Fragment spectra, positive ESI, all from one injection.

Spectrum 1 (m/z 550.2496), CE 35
big peaks (>50%): 136.0751 [C8H10NO+]
mid-size peaks (15-50%): 223.1069 [C11H15N2O3+] / 239.1018 [C11H15N2O4+]
small peaks (<15%): 86.0960 [C5H12N+] / 89.0593 [C4H9O2+] / 119.0486 / 178.0858 / 197.1277 [C10H17N2O2+] / 205.0965 [C11H13N2O2+] / 225.1225 [C11H17N2O3+] / 251.1018 [C12H15N2O4+] / 294.1437 [C14H20N3O4+] / 312.1543 [C14H22N3O5+] / 326.1337 [C14H20N3O6+] / 429.2122 / 447.2231 / 457.2074 [C23H29N4O6+ loss of C2H7NO3] / 475.2176
Assignment: Likely formula C25H35N5O9 ([M+H]+, ion C25H36N5O9+). Class: Polypeptides. Estimated probability 0.99. It comes off at 462 s.
Candidates for C25H35N5O9 [M+H]+, with the chance of each: CC(C)CC(NC(=O)C1CCC(=O)N1)C(=O)NC(CO)C(=O)NC(Cc1ccc(O)cc1)C(=O)NCC(=O)O (in silico), p=12% | CCC(C)C(NC(=O)C1CCC(=O)N1)C(=O)NC(CO)C(=O)NC(Cc1ccc(O)cc1)C(=O)NCC(=O)O (in silico), p=4% | not listed, p=84%

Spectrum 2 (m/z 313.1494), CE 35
big peaks (>50%): 70.0648 [C4H8N+] / 115.0861 [C5H11N2O+]
mid-size peaks (15-50%): 114.0544 [C5H8NO2+] / 142.0493 [C6H8NO3+] / 295.1392 [C13H19N4O4+ loss of H2O]
small peaks (<15%): 68.0491 / 86.0596 [C4H8NO+] / 171.0758 [C7H11N2O3+] / 181.0601 [C8H9N2O3+] / 199.0707 [C8H11N2O4+]
Assignment: The ion is C13H21N4O5+. Class: Carboxylic acids and derivatives. Estimated probability 1.00. It comes off at 462 s.

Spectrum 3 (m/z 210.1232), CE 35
big peaks (>50%): 210.1229 [C10H16N3O2+ (precursor)]
mid-size peaks (15-50%): 70.0647 [C4H8N+]
small peaks (<15%): 68.0490 [C4H6N+] / 86.0597 / 95.0598 [C5H7N2+] / 97.0755 [C5H9N2+] / 113.0703 [C5H9N2O+ loss of C5H7NO] / 151.0858 [C8H11N2O+ loss of C2H5NO] / 167.0808 / 182.1282 [C9H16N3O+ loss of CO] / 193.0964 [C10H13N2O2+ loss of NH3]
Assignment: Likely formula C10H15N3O2 ([M+H]+, ion C10H16N3O2+). Estimated probability 0.88. It comes off at 464 s.

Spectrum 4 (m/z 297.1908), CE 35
big peaks (>50%): 70.0647 [C4H8N+] / 129.1017 [C6H13N2O+]
mid-size peaks (15-50%): 72.0804 [C4H10N+] / 141.1016 [C7H13N2O+] / 200.1385 [C9H18N3O2+ loss of C5H7NO]
small peaks (<15%): 164.8038 / 169.0966 [C8H13N2O2+] / 182.8223 / 188.9641 / 210.1226 [C10H16N3O2+ loss of C4H9NO] / 297.1917 [C14H25N4O3+ (precursor)]
Assignment: Likely formula C14H24N4O3 ([M+H]+, ion C14H25N4O3+). Class: Carboxylic acids and derivatives. Estimated probability 0.99. It comes off at 465 s.

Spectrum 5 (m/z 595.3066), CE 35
big peaks (>50%): 136.0751 [C8H10NO+]
mid-size peaks (15-50%): 223.1068 [C11H15N2O3+] / 239.1016 [C11H15N2O4+] / 447.2225 [C22H31N4O6+] / 457.2083 / 475.2177
small peaks (<15%): 89.0591 [C4H9O2+] / 326.1341 / 409.2029 [C14H29N6O8+] / 429.2115 / 438.7412 / 488.8174 / 532.2373 [C25H34N5O8+ loss of C2H9NO]
Assignment: Likely formula C27H39N5O9 ([M+NH4]+, ion C27H43N6O9+). Class: Polypeptides. Estimated probability 0.95. It comes off at 465 s.

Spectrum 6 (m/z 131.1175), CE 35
big peaks (>50%): 69.0695 [C5H9+ loss of CH6N2O] / 86.0960 [C5H12N+ loss of CH3NO]
mid-size peaks (15-50%): 58.0285 [C2H4NO+ loss of C4H11N] / 86.0596 [C4H8NO+ loss of C2H7N] / 89.1150 / 114.0908 [C6H12NO+ loss of NH3] / 131.1172 [C6H15N2O+ (precursor)]
small peaks (<15%): 58.0648 [C3H8N+ loss of C3H7NO] / 76.0621 / 95.9328 / 101.9641 / 103.9321
Assignment: Likely formula C6H14N2O ([M+H]+, ion C6H15N2O+). Class: Carboxylic acids and derivatives. Estimated probability 0.90. It comes off at 468 s.
Candidates for C6H14N2O [M+H]+, with the chance of each: N-(5-aminopentyl)formamide, NCCCCCNC=O, p=34% | not listed, p=66%

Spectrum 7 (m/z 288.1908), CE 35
big peaks (>50%): 72.0804 [C4H10N+]
mid-size peaks (15-50%): 86.0960 [C5H12N+] / 132.1015 [C6H14NO2+] / 157.0965 [C7H13N2O2+] / 189.1228 [C8H17N2O3+ loss of C5H9NO]
small peaks (<15%): 93.0988 / 117.8464 / 143.1171 [C7H15N2O+] / 241.2621
Assignment: Likely formula C13H25N3O4 ([M+H]+, ion C13H26N3O4+). Class: Polypeptides. Estimated probability 0.98. It comes off at 469 s.
Candidates for C13H25N3O4 [M+H]+, with the chance of each: Val-Gly-Ile, CCC(C)C(NC(=O)CNC(=O)C(N)C(C)C)C(=O)O, p=36% | Val-Gly-Leu, CC(C)CC(NC(=O)CNC(=O)C(N)C(C)C)C(=O)O, p=9% | not listed, p=55%

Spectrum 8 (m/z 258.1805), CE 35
big peaks (>50%): 86.0960 [C5H12N+] / 88.0753 [C4H10NO+] / 145.0966 [C6H13N2O2+]
mid-size peaks (15-50%): 72.0805 [C4H10N+] / 86.0597 [C4H8NO+] / 143.1171 [C7H15N2O+]
small peaks (<15%): 197.8690
Assignment: Likely formula C12H23N3O3 ([M+H]+, ion C12H24N3O3+). Class: Carboxylic acids and derivatives. Estimated probability 0.93. It comes off at 470 s.
Candidates for C12H23N3O3 [M+H]+, with the chance of each: CC(C)CC(N)C(=O)NCC(=O)N1CCOCC1 (in silico), p=14% | 2-amino-3-methyl-N-(2-morpholin-4-yl-2-oxoethyl)pentanamide, CCC(C)C(N)C(=O)NCC(=O)N1CCOCC1, p=4% | not listed, p=82%

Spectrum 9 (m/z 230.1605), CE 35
big peaks (>50%): 72.0803 [C4H10N+] / 114.1021 [C5H12N3+] / 230.1602 [C9H20N5O2+ (precursor)]
mid-size peaks (15-50%): 100.0752 [C5H10NO+] / 143.1173 [C7H15N2O+ loss of C2H5N3O] / 170.1287 [C8H16N3O+ loss of CH4N2O] / 171.1120 [C8H15N2O2+ loss of CH5N3]
small peaks (<15%): 108.0126
Assignment: Likely formula C9H19N5O2 ([M+H]+, ion C9H20N5O2+). Class: Carboxylic acids and derivatives. Estimated probability 0.94. It comes off at 471 s.
Candidates for C9H19N5O2 [M+H]+, with the chance of each: CC(NC=O)C(=O)NCCCCNC(=N)N (in silico), p=16% | not listed, p=84%

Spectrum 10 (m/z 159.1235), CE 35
big peaks (>50%): 100.0751 [C5H10NO+ loss of CH5N3]
mid-size peaks (15-50%): 57.0695 [C4H9+] / 159.1234 [C6H15N4O+ (precursor)]
small peaks (<15%): 56.0491 / 60.0552 / 82.0647 / 99.0912 [C5H11N2+ loss of CH4N2O] / 142.0969 [C6H12N3O+ loss of NH3]
Assignment: Likely formula C6H14N4O ([M+H]+, ion C6H15N4O+). Estimated probability 0.99. It comes off at 478 s.

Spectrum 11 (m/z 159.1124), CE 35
big peaks (>50%): 100.0752 [C5H10NO+ loss of C2H5NO]
mid-size peaks (15-50%): 57.0696 [C4H9+]
small peaks (<15%): 56.0492 / 60.0553 / 72.0804 [C4H10N+ loss of C3H5NO2] / 82.0647 / 99.0912 [C5H11N2+ loss of C2H4O2] / 113.1068 / 142.0969 / 159.1121 [C7H15N2O2+ (precursor)]
Assignment: Likely formula C7H14N2O2 ([M+H]+, ion C7H15N2O2+). Estimated probability 0.96. It comes off at 479 s.

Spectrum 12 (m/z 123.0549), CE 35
big peaks (>50%): 81.0443 [C4H5N2+ loss of C2H2O]
mid-size peaks (15-50%): 95.0599 [C5H7N2+ loss of CO] / 123.0547 [C6H7N2O+ (precursor)]
small peaks (<15%): 54.0336 [C3H4N+ loss of C3H3NO] / 68.0296 / 68.0491 [C4H6N+ loss of C2HNO] / 99.0549
Assignment: The ion is C6H7N2O+. Class: Azoles. Estimated probability 1.00. It comes off at 481 s.

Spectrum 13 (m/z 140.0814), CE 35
big peaks (>50%): 81.0443 [C4H5N2+ loss of C2H5NO] / 123.0547 [C6H7N2O+ loss of NH3]
mid-size peaks (15-50%): 95.0598 [C5H7N2+ loss of CH3NO]
small peaks (<15%): 54.0335 / 57.9344 / 68.0490 [C4H6N+ loss of C2H4N2O] / 99.0549 / 116.9712 / 140.0811 [C6H10N3O+ (precursor)]
Assignment: The ion is C6H10N3O+. Estimated probability 1.00. It comes off at 481 s.

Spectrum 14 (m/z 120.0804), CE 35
big peaks (>50%): 103.0537 [C8H7+ loss of NH3] / 120.0802 [C8H10N+ (precursor)]
mid-size peaks (15-50%): 91.0537 [C7H7+ loss of CH3N] / 95.0486
small peaks (<15%): 77.0381 [C6H5+ loss of C2H5N] / 93.0694 [C7H9+ loss of HCN] / 105.0442 / 118.0645
Assignment: The ion is C8H10N+. May be an in-source fragment. Estimated probability 1.00. It comes off at 486 s.

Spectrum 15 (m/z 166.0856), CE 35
big peaks (>50%): 120.0802 [C8H10N+ loss of CH2O2]
mid-size peaks (15-50%): 103.0537 [C8H7+ loss of CH5NO2]
small peaks (<15%): 93.0694 [C7H9+ loss of C2H3NO2]
Assignment: Phenylalanine, C9H11NO2, [M+H]+, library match (level 2). SMILES NC(Cc1ccccc1)C(=O)O Isomers are not excluded. Compound class: Carboxylic acids and derivatives. It comes off at 486 s.

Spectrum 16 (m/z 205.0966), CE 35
big peaks (>50%): 118.0646 [C8H8N+ from *c1c[nH]c2ccccc12] / 146.0594 [C9H8NO+ loss of C2H5NO] / 188.0699 [C11H10NO2+ loss of NH3]
mid-size peaks (15-50%): 132.0802 [C9H10N+ from *Cc1c[nH]c2ccccc12] / 144.0801 [C10H10N+ loss of CH3NO2]
small peaks (<15%): 115.0537 [C9H7+ loss of C2H6N2O2] / 117.0566 / 117.0694 [C9H9+ loss of C2H4N2O2] / 130.0647 [C9H8N+ indolylmethyl (quinolinium)] / 142.0643 [C10H8N+ loss of CH5NO2] / 143.0723 [C10H9N+•] / 159.0908 [C10H11N2+ tryptophan immonium] / 170.0592 [C11H8NO+ loss of H2O + NH3]
Assignment: Tryptophan, C11H12N2O2, [M+H]+, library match (level 2). SMILES NC(Cc1c[nH]c2ccccc12)C(=O)O. Class: Indoles and derivatives. It comes off at 490 s.

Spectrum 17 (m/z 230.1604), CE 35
big peaks (>50%): 70.0647 [C4H8N+] / 115.0860 [C5H11N2O+] / 230.1604 [C9H20N5O2+ (precursor)]
mid-size peaks (15-50%): 74.0596 [C3H8NO+] / 95.0599 [C5H7N2+] / 98.0595 [C5H8NO+] / 112.0864 [C5H10N3+] / 114.1021 [C5H12N3+] / 171.1121 [C8H15N2O2+ loss of CH5N3] / 196.1071 / 213.1334 [C9H17N4O2+ loss of NH3]
small peaks (<15%): 72.0805 [C4H10N+] / 97.0758 [C5H9N2+] / 126.0908 [C7H12NO+] / 157.1074 [C6H13N4O+ loss of C3H7NO] / 170.1280 [C8H16N3O+ loss of CH4N2O]
Assignment: Likely formula C9H19N5O2 ([M+H]+, ion C9H20N5O2+). Class: Carboxylic acids and derivatives. Estimated probability 0.99. It comes off at 494 s.
Candidates for C9H19N5O2 [M+H]+, with the chance of each: 2-amino-5-(diaminomethylideneamino)-N-propanoylpentanamide, CCC(=O)NC(=O)C(N)CCCN=C(N)N, p=30% | CCC(=O)NC(CCCN=C(N)N)C(N)=O (in silico), p=7% | CC(=O)CNC(=O)C(N)CCCN=C(N)N, p=3% | not listed, p=60%

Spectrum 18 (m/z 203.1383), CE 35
big peaks (>50%): 100.0752 [C5H10NO+]
mid-size peaks (15-50%): 126.0910 [C7H12NO+ loss of C2H7NO2] / 203.1387 [C9H19N2O3+ (precursor)]
small peaks (<15%): 121.9612
Assignment: The ion is C9H19N2O3+. Estimated probability 0.99. It comes off at 497 s.

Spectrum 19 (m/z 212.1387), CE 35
big peaks (>50%): 70.0647 [C4H8N+]
mid-size peaks (15-50%): 115.0861 [C5H11N2O+ loss of C5H7NO]
small peaks (<15%): 60.9820 / 197.1315 / 199.9044 / 212.1389 [C10H18N3O2+ (precursor)]
Assignment: Likely formula C10H17N3O2 ([M+H]+, ion C10H18N3O2+). Class: Carboxylic acids and derivatives. Estimated probability 0.98. It comes off at 497 s.

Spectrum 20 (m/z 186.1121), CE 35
big peaks (>50%): 70.0648 [C4H8N+]
small peaks (<15%): 141.1016 / 169.0965
Assignment: Likely formula C9H15NO3 ([M+H]+, ion C9H16NO3+). Estimated probability 0.90. It comes off at 498 s.

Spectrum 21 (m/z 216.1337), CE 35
big peaks (>50%): 86.0596 [C4H8NO+]
mid-size peaks (15-50%): 68.0491 [C4H6N+] / 103.0861 [C4H11N2O+]
small peaks (<15%): 142.1177 / 143.0809 [C6H11N2O2+ loss of C3H7NO] / 171.0758 [C7H11N2O3+ loss of C2H7N] / 216.1334 [C9H18N3O3+ (precursor)]
Assignment: Likely formula C9H17N3O3 ([M+H]+, ion C9H18N3O3+). Class: Carboxylic acids and derivatives. Estimated probability 1.00. It comes off at 499 s.
Candidates for C9H17N3O3 [M+H]+, with the chance of each: CCNC(=O)CNC(=O)C1CC(O)CN1, p=43% | CN(C)C(=O)CNC(=O)C1CC(O)CN1, p=36% | not listed, p=21%

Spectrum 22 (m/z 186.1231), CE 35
big peaks (>50%): 70.0647 [C4H8N+]
small peaks (<15%): 141.1015 [C7H13N2O+ loss of CH3NO] / 169.0962 [C8H13N2O2+ loss of NH3] / 186.1227 [C8H16N3O2+ (precursor)]
Assignment: Likely formula C8H15N3O2 ([M+H]+, ion C8H16N3O2+). Class: Carboxylic acids and derivatives. Estimated probability 0.99. It comes off at 499 s.
Candidates for C8H15N3O2 [M+H]+, with the chance of each: N-[(2S)-1-amino-1-oxopropan-2-yl]pyrrolidine-2-carboxamide, CC(NC(=O)C1CCCN1)C(N)=O, p=32% | not listed, p=68%

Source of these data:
Organism or sample type: Homo sapiens
Mass spectrometer: Obitrap ID-X Tribrid
Study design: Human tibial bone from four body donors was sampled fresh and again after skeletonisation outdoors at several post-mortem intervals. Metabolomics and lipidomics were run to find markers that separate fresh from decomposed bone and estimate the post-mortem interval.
Method: HILIC, positive ESI, metabolomics
Time: 2-10 days (fresh, pre-placement)
Decomposition stage: Fresh
Material: tibial bone
Clinical group: deceased body donor
Project: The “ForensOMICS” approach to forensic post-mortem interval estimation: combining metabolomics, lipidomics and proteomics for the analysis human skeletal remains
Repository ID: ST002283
